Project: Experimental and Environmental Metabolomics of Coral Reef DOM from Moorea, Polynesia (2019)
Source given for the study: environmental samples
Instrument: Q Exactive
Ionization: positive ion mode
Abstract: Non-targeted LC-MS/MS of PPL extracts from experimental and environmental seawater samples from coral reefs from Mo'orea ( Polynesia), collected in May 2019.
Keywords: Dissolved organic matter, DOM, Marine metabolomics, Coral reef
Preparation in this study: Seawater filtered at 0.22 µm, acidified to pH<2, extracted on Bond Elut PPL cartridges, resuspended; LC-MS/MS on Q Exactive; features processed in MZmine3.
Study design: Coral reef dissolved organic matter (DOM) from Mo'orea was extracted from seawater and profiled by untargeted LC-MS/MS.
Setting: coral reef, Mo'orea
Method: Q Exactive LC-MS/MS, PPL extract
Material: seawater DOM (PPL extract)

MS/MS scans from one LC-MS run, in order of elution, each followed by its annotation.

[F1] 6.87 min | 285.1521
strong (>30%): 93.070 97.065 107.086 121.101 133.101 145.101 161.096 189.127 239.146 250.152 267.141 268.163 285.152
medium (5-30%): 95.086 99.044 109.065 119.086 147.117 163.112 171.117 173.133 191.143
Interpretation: Ion formula C15H25O3S+; adduct and structure open. (p = 0.95).
Fragment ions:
  93.070 C7H9+
  95.086 C7H11+
  97.065 C6H9O+
  99.044 C5H7O2+
  107.086 C8H11+
  109.065 C7H9O+
  119.086 C9H11+
  133.101 C10H13+
  145.101 C11H13+
  147.117 C11H15+
  161.096 C11H13O+
  163.112 C11H15O+
  171.117 C13H15+
  173.133 C13H17+
  189.127 C13H17O+
  191.143 C13H19O+
  239.146 C14H23OS+
  267.141 C15H23O2S+
  285.152 precursor

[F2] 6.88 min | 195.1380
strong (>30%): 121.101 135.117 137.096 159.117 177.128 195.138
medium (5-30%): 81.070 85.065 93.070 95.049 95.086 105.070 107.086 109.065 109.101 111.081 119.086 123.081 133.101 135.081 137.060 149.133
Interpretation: Ion formula C12H19O2+; adduct and structure open. (p = 1.00).
Fragment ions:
  81.070 C6H9+
  85.065 C5H9O+
  93.070 C7H9+
  95.049 C6H7O+
  95.086 C7H11+
  105.070 C8H9+
  107.086 C8H11+
  109.065 C7H9O+
  109.101 C8H13+
  111.081 C7H11O+
  119.086 C9H11+
  133.101 C10H13+
  135.081 C9H11O+
  135.117 C10H15+
  137.060 C8H9O2+
  137.096 C9H13O+
  149.133 C11H17+
  159.117 C12H15+
  177.128 C12H17O+
  195.138 precursor

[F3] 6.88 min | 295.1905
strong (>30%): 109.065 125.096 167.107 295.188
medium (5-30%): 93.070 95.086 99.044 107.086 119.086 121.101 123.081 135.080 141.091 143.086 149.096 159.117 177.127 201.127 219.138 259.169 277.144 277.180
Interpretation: Ion C17H27O4+, likely [M+H]+ of C17H26O4; structure open. (p = 0.85).
Fragment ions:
  93.070 C7H9+
  95.086 C7H11+
  99.044 C5H7O2+
  107.086 C8H11+
  109.065 C7H9O+
  119.086 C9H11+
  125.096 C8H13O+
  135.080 C9H11O+
  141.091 C8H13O2+
  143.086 C11H11+
  149.096 C10H13O+
  159.117 C12H15+
  167.107 C10H15O2+
  177.127 C12H17O+
  201.127 C14H17O+
  219.138 C14H19O2+
  259.169 C17H23O2+
  277.180 C17H25O3+
  295.188 precursor

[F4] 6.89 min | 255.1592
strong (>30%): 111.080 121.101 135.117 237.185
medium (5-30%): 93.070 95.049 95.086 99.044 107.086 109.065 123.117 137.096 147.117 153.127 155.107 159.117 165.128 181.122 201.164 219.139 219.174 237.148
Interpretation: Ion formula C14H23O4+; adduct and structure open. (p = 0.97).
Fragment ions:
  93.070 C7H9+
  95.049 C6H7O+
  95.086 C7H11+
  99.044 C5H7O2+
  107.086 C8H11+
  109.065 C7H9O+
  111.080 C7H11O+
  123.117 C9H15+
  135.117 C10H15+
  137.096 C9H13O+
  147.117 C11H15+
  153.127 C10H17O+
  155.107 C9H15O2+
  159.117 C12H15+
  165.128 C11H17O+
  181.122 C11H17O2+
  219.139 C14H19O2+
  237.148 C14H21O3+

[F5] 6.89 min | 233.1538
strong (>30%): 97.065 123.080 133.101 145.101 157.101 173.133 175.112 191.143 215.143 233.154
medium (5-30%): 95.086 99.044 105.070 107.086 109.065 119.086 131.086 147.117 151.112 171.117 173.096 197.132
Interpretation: Ion formula C15H21O2+; adduct and structure open. (p = 1.00).
Fragment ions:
  95.086 C7H11+
  97.065 C6H9O+
  99.044 C5H7O2+
  105.070 C8H9+
  107.086 C8H11+
  109.065 C7H9O+
  119.086 C9H11+
  131.086 C10H11+
  133.101 C10H13+
  145.101 C11H13+
  147.117 C11H15+
  151.112 C10H15O+
  157.101 C12H13+
  171.117 C13H15+
  173.096 C12H13O+
  173.133 C13H17+
  175.112 C12H15O+
  191.143 C13H19O+
  197.132 C15H17+
  215.143 C15H19O+
  233.154 precursor
